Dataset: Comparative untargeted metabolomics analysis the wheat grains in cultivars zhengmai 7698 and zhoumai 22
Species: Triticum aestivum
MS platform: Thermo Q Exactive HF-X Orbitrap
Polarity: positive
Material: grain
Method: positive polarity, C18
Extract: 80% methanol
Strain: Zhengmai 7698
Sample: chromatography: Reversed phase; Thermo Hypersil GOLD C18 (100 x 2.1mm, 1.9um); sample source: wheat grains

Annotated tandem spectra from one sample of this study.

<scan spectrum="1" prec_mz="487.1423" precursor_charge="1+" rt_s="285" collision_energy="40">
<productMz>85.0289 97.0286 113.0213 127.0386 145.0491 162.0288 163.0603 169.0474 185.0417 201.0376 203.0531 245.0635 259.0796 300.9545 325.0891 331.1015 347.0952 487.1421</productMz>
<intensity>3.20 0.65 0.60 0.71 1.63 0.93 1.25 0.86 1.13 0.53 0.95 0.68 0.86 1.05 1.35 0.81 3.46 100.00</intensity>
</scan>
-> Ion C19H28NaO13+, likely [M+Na]+ of C19H28O13; structure open. Confidence 0.95.
Peaks: 85.0289: C4H5O2+; 97.0286: C5H5O2+; 113.0213: C3H6NaO3+; 127.0386: C6H7O3+; 145.0491: C6H9O4+; 162.0288: C7H7NaO3+•; 163.0603: C6H11O5+; 169.0474: C6H10NaO4+; 185.0417: C6H10NaO5+; 201.0376: C6H10NaO6+; 203.0531: C6H12NaO6+; 245.0635: C8H14NaO7+; 259.0796: C9H16NaO7+; 325.0891: C13H18NaO8+; 331.1015: C12H20NaO9+; 347.0952: C12H20NaO10+; 487.1421: precursor

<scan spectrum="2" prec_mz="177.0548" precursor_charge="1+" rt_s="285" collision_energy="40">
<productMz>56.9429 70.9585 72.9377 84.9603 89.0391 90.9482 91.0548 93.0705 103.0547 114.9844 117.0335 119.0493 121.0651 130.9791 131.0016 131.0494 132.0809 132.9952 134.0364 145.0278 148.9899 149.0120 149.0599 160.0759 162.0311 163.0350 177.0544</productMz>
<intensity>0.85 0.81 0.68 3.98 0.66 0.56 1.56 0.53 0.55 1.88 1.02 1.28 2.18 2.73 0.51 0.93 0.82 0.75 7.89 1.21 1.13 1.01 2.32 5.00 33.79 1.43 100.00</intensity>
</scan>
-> Ion formula C10H9O3+; adduct and structure open. Confidence 1.00.
Peaks: 91.0548: C7H7+; 121.0651: C8H9O+; 134.0364: C8H6O2+•; 149.0599: C9H9O2+; 162.0311: C9H6O3+•; 177.0544: precursor

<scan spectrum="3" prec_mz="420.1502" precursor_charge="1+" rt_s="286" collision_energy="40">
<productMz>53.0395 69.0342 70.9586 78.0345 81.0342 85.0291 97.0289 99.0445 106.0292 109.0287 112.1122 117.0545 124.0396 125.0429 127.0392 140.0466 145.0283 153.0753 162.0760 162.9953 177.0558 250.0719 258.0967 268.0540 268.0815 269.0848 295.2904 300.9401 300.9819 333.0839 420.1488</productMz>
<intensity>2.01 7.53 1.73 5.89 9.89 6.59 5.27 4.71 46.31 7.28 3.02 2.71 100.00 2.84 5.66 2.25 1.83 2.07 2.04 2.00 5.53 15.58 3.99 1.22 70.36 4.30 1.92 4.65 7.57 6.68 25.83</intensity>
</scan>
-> Ion C17H26NO11+, likely [M+H]+ of C17H25NO11; structure open. Class: Fatty Acyls. Confidence 0.97.
Peaks: 69.0342: C4H5O+; 78.0345: C5H4N+; 81.0342: C5H5O+; 85.0291: C4H5O2+; 97.0289: C5H5O2+; 99.0445: C5H7O2+; 106.0292: C6H4NO+; 109.0287: C6H5O2+; 124.0396: C6H6NO2+; 127.0392: C6H7O3+; 177.0558: C10H9O3+; 268.0815: C12H14NO6+; 333.0839: C13H17O10+; 420.1488: precursor
Ranked candidates for C17H25NO11 [M+H]+: O=C(OCC1OC(OCC(O)C(O)C(O)CO)C(O)C(O)C1O)c1cccnc1 (in silico), p=0.16; O=C(OCC1OC(OC(C(O)CO)C(O)CO)C(O)C(O)C1O)c1cccnc1 (in silico), p=0.03; O=C(OCC1OC(OC(CO)C(O)C(O)CO)C(O)C(O)C1O)c1cccnc1 (in silico), p=0.03; something else, p=0.78

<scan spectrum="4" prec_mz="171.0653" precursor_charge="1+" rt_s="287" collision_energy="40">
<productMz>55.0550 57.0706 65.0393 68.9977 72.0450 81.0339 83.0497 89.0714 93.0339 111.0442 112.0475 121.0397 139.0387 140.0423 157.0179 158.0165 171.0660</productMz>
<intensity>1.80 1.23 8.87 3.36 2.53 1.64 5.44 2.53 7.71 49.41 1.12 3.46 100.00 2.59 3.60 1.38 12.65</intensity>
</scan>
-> Ion formula C8H11O4+; adduct and structure open. Confidence 1.00.
Peaks: 65.0393: C5H5+; 83.0497: C5H7O+; 93.0339: C6H5O+; 111.0442: C6H7O2+; 139.0387: C7H7O3+; 171.0660: precursor

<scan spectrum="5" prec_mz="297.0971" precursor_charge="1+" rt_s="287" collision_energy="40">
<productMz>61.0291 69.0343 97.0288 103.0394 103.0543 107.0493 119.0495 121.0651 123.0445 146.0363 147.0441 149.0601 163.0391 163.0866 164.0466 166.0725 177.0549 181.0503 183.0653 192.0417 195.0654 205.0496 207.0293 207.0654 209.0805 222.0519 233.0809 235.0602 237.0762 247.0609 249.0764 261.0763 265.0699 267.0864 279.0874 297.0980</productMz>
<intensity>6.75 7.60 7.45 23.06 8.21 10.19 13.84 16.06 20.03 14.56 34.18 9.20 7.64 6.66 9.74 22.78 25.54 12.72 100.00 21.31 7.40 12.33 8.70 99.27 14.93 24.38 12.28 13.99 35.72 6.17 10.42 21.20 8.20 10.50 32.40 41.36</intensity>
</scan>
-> Ion formula probably C14H17O7+. Confidence 0.81.
Peaks: 61.0291: C2H5O2+; 69.0343: C4H5O+; 97.0288: C5H5O2+; 103.0394: C4H7O3+; 103.0543: C8H7+; 107.0493: C7H7O+; 119.0495: C8H7O+; 121.0651: C8H9O+; 123.0445: C7H7O2+; 146.0363: C9H6O2+•; 147.0441: C9H7O2+; 149.0601: C9H9O2+; 163.0391: C9H7O3+; 177.0549: C10H9O3+; 181.0503: C9H9O4+; 183.0653: C9H11O4+; 192.0417: C10H8O4+•; 195.0654: C10H11O4+; 205.0496: C11H9O4+; 207.0293: C10H7O5+; 207.0654: C11H11O4+; 209.0805: C11H13O4+; 233.0809: C13H13O4+; 235.0602: C12H11O5+; 237.0762: C12H13O5+; 247.0609: C13H11O5+; 249.0764: C13H13O5+; 261.0763: C14H13O5+; 267.0864: C13H15O6+; 279.0874: C14H15O6+; 297.0980: precursor

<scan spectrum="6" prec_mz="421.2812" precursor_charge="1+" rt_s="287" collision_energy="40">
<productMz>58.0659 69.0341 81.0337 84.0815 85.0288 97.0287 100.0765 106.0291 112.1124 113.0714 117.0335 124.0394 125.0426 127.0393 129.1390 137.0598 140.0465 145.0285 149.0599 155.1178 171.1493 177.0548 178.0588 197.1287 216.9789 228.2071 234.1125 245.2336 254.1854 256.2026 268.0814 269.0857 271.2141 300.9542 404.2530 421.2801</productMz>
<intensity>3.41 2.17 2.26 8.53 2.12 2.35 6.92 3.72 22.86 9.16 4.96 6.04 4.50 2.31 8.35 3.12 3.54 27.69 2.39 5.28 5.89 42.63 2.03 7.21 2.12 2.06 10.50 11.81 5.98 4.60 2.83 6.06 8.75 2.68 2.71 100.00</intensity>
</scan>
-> Ion C22H37N4O4+, likely [M+H]+ of C22H36N4O4; structure open. Confidence 0.81.
Peaks: 58.0659: C3H8N+; 69.0341: C4H5O+; 81.0337: C5H5O+; 84.0815: C5H10N+; 85.0288: C4H5O2+; 97.0287: C5H5O2+; 100.0765: C5H10NO+; 106.0291: C6H4NO+; 112.1124: C7H14N+; 113.0714: C5H9N2O+; 117.0335: C8H5O+; 124.0394: C6H6NO2+; 127.0393: C6H7O3+; 129.1390: C7H17N2+; 137.0598: C8H9O2+; 140.0465: C5H6N3O2+; 145.0285: C9H5O2+; 149.0599: C9H9O2+; 155.1178: C8H15N2O+; 171.1493: C9H19N2O+; 177.0548: C10H9O3+; 197.1287: C10H17N2O2+; 228.2071: C12H26N3O+; 234.1125: C13H16NO3+; 245.2336: C12H29N4O+; 256.2026: C13H26N3O2+; 271.2141: C13H27N4O2+; 421.2801: precursor
Ranked candidates for C22H36N4O4 [M+H]+: COc1cc(C=CC(=O)N(CCCN)CCCCNCCCNC(C)=O)ccc1O (in silico), p=0.06; COc1cc(C=CC(=O)NCCCNCCCCNCCCNC(C)=O)ccc1O (in silico), p=0.05; something else, p=0.89

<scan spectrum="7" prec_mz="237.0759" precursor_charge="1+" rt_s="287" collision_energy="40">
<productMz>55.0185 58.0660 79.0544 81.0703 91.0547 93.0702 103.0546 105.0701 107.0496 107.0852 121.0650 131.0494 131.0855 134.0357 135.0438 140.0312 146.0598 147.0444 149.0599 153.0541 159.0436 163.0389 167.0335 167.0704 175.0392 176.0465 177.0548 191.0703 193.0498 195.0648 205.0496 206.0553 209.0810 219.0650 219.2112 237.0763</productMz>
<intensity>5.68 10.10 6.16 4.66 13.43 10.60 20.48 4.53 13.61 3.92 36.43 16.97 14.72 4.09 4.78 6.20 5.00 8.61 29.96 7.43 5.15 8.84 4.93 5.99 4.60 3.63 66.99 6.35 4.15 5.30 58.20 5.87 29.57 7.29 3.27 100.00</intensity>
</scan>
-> Ion formula C12H13O5+; adduct and structure open. Confidence 1.00.
Peaks: 55.0185: C3H3O+; 79.0544: C6H7+; 81.0703: C6H9+; 91.0547: C7H7+; 93.0702: C7H9+; 103.0546: C8H7+; 105.0701: C8H9+; 107.0496: C7H7O+; 107.0852: C8H11+; 121.0650: C8H9O+; 131.0494: C9H7O+; 131.0855: C10H11+; 135.0438: C8H7O2+; 147.0444: C9H7O2+; 149.0599: C9H9O2+; 159.0436: C10H7O2+; 163.0389: C9H7O3+; 167.0335: C8H7O4+; 167.0704: C9H11O3+; 175.0392: C10H7O3+; 177.0548: C10H9O3+; 191.0703: C11H11O3+; 193.0498: C10H9O4+; 195.0648: C10H11O4+; 205.0496: C11H9O4+; 209.0810: C11H13O4+; 219.0650: C12H11O4+; 237.0763: precursor

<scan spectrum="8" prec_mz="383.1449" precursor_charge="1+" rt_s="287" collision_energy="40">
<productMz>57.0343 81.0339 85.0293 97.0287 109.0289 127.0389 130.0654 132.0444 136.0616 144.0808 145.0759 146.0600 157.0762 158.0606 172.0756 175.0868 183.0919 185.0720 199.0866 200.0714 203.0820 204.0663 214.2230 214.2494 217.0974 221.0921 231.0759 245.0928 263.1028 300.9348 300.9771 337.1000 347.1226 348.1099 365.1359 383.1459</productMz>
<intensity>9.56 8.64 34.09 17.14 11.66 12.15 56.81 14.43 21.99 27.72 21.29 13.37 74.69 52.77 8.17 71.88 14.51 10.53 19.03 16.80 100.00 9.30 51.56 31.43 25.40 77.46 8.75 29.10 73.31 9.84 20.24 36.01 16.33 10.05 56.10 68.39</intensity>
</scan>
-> Ion C17H23N2O8+, likely [M+H]+ of C17H22N2O8; structure open. Confidence 0.91.
Peaks: 57.0343: C3H5O+; 81.0339: C5H5O+; 85.0293: C4H5O2+; 97.0287: C5H5O2+; 109.0289: C6H5O2+; 127.0389: C6H7O3+; 130.0654: C9H8N+; 132.0444: C8H6NO+; 136.0616: C4H10NO4+; 144.0808: C10H10N+; 145.0759: C9H9N2+; 146.0600: C9H8NO+; 157.0762: C10H9N2+; 158.0606: C10H8NO+; 172.0756: C11H10NO+; 175.0868: C10H11N2O+; 183.0919: C12H11N2+; 185.0720: C11H9N2O+; 199.0866: C12H11N2O+; 200.0714: C12H10NO2+; 203.0820: C11H11N2O2+; 204.0663: C11H10NO3+; 217.0974: C12H13N2O2+; 221.0921: C11H13N2O3+; 245.0928: C13H13N2O3+; 263.1028: C13H15N2O4+; 348.1099: C17H18NO7+; 365.1359: C17H21N2O7+; 383.1459: precursor

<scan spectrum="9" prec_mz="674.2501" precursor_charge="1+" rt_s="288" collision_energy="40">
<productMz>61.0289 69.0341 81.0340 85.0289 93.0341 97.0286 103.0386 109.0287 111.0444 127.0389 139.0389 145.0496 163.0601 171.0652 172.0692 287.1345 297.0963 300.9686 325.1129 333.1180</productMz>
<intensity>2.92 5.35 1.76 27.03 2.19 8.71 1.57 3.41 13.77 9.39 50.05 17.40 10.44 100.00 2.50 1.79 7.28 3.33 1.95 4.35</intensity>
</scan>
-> Ion formula C26H44NO19+; adduct and structure open. Confidence 1.00.
Peaks: 69.0341: C4H5O+; 85.0289: C4H5O2+; 97.0286: C5H5O2+; 111.0444: C6H7O2+; 127.0389: C6H7O3+; 139.0389: C7H7O3+; 145.0496: C6H9O4+; 163.0601: C6H11O5+; 171.0652: C8H11O4+; 333.1180: C14H21O9+

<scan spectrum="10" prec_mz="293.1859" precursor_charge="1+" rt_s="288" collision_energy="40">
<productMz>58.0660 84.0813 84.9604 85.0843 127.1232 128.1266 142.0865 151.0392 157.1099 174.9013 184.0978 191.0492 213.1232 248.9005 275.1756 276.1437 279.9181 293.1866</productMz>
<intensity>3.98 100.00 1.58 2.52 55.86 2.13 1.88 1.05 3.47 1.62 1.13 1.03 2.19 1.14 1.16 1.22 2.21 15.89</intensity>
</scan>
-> Ion C16H25N2O3+, likely [M+H]+ of C16H24N2O3; structure open. Confidence 0.87.
Peaks: 84.0813: C5H10N+; 127.1232: C7H15N2+; 293.1866: precursor

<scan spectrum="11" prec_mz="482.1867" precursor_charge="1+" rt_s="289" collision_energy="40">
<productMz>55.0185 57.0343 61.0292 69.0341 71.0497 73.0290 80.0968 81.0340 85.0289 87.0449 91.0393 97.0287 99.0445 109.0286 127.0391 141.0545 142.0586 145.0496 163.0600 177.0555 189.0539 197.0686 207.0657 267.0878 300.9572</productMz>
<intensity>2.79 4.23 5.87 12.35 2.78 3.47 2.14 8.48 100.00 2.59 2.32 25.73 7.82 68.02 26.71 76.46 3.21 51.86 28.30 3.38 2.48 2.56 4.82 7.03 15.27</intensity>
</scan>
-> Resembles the [M+NH4]+ spectrum of Orcinol gentiobioside (Cc1cc(O)cc(OC2OC(COC3OC(CO)C(O)C(O)C3O)C(O)C(O)C2O)c1, m/z 466.1919); the precursor differs by +O. (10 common, 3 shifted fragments) That gives C19H28O13 ([M+NH4]+). Probably an extra oxygen (hydroxylated or oxidized form); the site is not known. The formula is firmer than the structure.
Peaks: 57.0343: C3H5O+; 61.0292: C2H5O2+; 69.0341: C4H5O+; 73.0290: C3H5O2+; 81.0340: C5H5O+; 85.0289: C4H5O2+; 97.0287: C5H5O2+; 109.0286: C6H5O2+; 127.0391: C6H7O3+; 141.0545: C7H9O3+; 145.0496: C6H9O4+; 163.0600: C6H11O5+; 207.0657: C11H11O4+

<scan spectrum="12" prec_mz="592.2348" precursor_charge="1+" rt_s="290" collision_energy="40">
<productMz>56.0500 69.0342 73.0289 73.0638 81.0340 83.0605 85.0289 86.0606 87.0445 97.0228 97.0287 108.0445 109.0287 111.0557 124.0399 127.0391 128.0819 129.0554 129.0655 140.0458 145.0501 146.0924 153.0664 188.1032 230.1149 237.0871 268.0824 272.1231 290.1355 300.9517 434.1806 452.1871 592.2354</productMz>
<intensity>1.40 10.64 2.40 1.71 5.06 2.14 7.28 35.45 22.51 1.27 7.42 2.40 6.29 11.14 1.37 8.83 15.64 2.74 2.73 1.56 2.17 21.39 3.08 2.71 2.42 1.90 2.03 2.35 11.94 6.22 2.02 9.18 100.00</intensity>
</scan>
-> Ion C24H38N3O14+, likely [M+H]+ of C24H37N3O14; structure open. Confidence 0.91.
Peaks: 69.0342: C4H5O+; 73.0289: C3H5O2+; 81.0340: C5H5O+; 83.0605: C4H7N2+; 85.0289: C4H5O2+; 86.0606: C4H8NO+; 87.0445: C4H7O2+; 97.0287: C5H5O2+; 108.0445: C6H6NO+; 109.0287: C6H5O2+; 111.0557: C5H7N2O+; 127.0391: C6H7O3+; 128.0819: C5H10N3O+; 129.0554: C6H9O3+; 129.0655: C5H9N2O2+; 140.0458: C5H6N3O2+; 145.0501: C6H9O4+; 146.0924: C5H12N3O2+; 153.0664: C7H9N2O2+; 188.1032: C7H14N3O3+; 230.1149: C9H16N3O4+; 237.0871: C11H13N2O4+; 268.0824: C12H14NO6+; 290.1355: C11H20N3O6+; 434.1806: C22H28NO8+; 452.1871: C17H30N3O11+; 592.2354: precursor

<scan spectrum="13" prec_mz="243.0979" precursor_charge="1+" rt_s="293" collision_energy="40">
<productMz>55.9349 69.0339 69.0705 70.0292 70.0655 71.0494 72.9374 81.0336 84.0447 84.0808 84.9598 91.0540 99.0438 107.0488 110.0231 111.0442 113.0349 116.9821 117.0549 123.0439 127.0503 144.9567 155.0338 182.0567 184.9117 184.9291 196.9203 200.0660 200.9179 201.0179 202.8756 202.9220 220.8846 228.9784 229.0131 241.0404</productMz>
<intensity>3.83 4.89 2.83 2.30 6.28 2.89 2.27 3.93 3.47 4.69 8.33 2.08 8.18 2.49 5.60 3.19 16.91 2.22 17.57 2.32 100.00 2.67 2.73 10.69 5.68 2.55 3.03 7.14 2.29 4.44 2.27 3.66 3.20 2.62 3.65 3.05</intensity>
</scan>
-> Ion C10H15N2O5+, likely [M+H]+ of C10H14N2O5; structure open. Confidence 0.98.
Peaks: 69.0339: C4H5O+; 70.0655: C4H8N+; 84.0808: C5H10N+; 99.0438: C5H7O2+; 110.0231: C5H4NO2+; 113.0349: C4H5N2O2+; 117.0549: C5H9O3+; 127.0503: C5H7N2O2+
Ranked candidates for C10H14N2O5 [M+H]+: Thymidine, Cc1cn(C2CC(O)C(CO)O2)c(=O)[nH]c1=O, p=0.09; CC(=O)C1=NC(=O)N(C2CC(O)C(CO)O2)C1, p=0.03; something else, p=0.88

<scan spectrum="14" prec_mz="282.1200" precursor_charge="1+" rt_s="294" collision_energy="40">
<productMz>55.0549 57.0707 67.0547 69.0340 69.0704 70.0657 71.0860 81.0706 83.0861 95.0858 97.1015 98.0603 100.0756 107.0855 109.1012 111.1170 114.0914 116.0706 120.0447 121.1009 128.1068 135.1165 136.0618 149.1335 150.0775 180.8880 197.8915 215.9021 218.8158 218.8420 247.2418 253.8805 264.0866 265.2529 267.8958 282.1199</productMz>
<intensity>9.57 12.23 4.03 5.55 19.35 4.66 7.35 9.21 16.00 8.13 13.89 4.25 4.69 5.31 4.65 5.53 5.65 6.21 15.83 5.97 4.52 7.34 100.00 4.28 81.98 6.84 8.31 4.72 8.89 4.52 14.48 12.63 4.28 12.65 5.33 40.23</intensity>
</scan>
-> Ion formula C11H16N5O4+; adduct and structure open. Confidence 1.00.
Peaks: 55.0549: C4H7+; 57.0707: C4H9+; 67.0547: C5H7+; 69.0340: C4H5O+; 69.0704: C5H9+; 70.0657: C4H8N+; 71.0860: C5H11+; 81.0706: C6H9+; 83.0861: C6H11+; 95.0858: C7H11+; 97.1015: C7H13+; 98.0603: C5H8NO+; 100.0756: C5H10NO+; 107.0855: C8H11+; 109.1012: C8H13+; 111.1170: C8H15+; 114.0914: C6H12NO+; 116.0706: C5H10NO2+; 120.0447: C7H6NO+; 128.1068: C7H14NO+; 136.0618: C5H6N5+; 150.0775: C6H8N5+; 282.1199: precursor

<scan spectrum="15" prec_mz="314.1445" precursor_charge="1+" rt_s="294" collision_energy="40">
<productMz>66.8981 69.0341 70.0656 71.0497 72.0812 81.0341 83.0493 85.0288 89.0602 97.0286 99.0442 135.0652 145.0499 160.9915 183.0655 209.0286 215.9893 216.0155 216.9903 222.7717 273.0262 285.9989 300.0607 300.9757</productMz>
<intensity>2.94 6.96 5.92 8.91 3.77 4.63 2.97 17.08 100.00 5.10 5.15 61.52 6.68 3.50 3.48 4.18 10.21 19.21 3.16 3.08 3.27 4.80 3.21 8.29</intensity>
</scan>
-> Ion C11H24NO9+, likely [M+NH4]+ of C11H20O9; structure open. Confidence 0.96.
Peaks: 69.0341: C4H5O+; 71.0497: C4H7O+; 81.0341: C5H5O+; 85.0288: C4H5O2+; 89.0602: C4H9O2+; 97.0286: C5H5O2+; 99.0442: C5H7O2+; 135.0652: C5H11O4+; 145.0499: C6H9O4+

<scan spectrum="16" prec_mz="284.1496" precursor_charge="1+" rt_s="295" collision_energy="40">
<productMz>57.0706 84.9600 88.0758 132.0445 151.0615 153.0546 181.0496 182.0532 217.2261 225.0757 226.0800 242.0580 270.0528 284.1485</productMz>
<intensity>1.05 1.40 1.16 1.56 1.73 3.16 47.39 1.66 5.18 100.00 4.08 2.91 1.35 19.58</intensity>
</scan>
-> Ion C14H22NO5+, likely [M]+ of C14H22NO5; structure open. Class: Benzene and substituted derivatives. Confidence 0.97.
Peaks: 181.0496: C9H9O4+; 225.0757: C11H13O5+; 284.1485: precursor
Ranked candidates for C14H22NO5 [M]+: COc1cc(C(=O)OCC[N+](C)(C)C)cc(OC)c1O (in silico), p=0.15; something else, p=0.85

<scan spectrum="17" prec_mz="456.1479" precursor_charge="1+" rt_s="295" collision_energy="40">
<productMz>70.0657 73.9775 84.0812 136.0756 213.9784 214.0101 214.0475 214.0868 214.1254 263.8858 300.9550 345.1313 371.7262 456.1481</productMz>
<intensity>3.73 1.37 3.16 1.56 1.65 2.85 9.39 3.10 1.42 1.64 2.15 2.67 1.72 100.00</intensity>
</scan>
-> Ion C18H27NNaO11+, likely [M+Na]+ of C18H27NO11; structure open. Another ion of the same compound would help confirm this. Confidence 0.91.
Peaks: 70.0657: C4H8N+; 84.0812: C5H10N+; 136.0756: C8H10NO+; 214.0475: C10H9NNaO3+; 214.0868: C13H12NO2+; 345.1313: C17H22NaO6+; 456.1481: precursor

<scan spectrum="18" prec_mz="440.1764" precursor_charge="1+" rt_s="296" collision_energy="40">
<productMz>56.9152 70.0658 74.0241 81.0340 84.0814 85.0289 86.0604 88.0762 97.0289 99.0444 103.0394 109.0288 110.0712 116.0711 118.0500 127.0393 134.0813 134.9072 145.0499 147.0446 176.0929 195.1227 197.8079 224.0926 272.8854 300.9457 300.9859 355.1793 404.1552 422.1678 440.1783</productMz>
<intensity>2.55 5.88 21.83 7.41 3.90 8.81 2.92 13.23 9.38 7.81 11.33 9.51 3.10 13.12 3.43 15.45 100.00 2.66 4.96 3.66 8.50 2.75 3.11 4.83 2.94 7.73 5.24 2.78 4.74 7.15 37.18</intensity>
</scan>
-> Ion formula C17H30NO12+; adduct and structure open. Confidence 0.95.
Peaks: 70.0658: C4H8N+; 74.0241: C2H4NO2+; 81.0340: C5H5O+; 85.0289: C4H5O2+; 88.0762: C4H10NO+; 97.0289: C5H5O2+; 99.0444: C5H7O2+; 103.0394: C4H7O3+; 109.0288: C6H5O2+; 116.0711: C5H10NO2+; 127.0393: C6H7O3+; 134.0813: C5H12NO3+; 145.0499: C6H9O4+; 176.0929: C7H14NO4+; 224.0926: C11H14NO4+; 404.1552: C17H26NO10+; 422.1678: C17H28NO11+; 440.1783: precursor
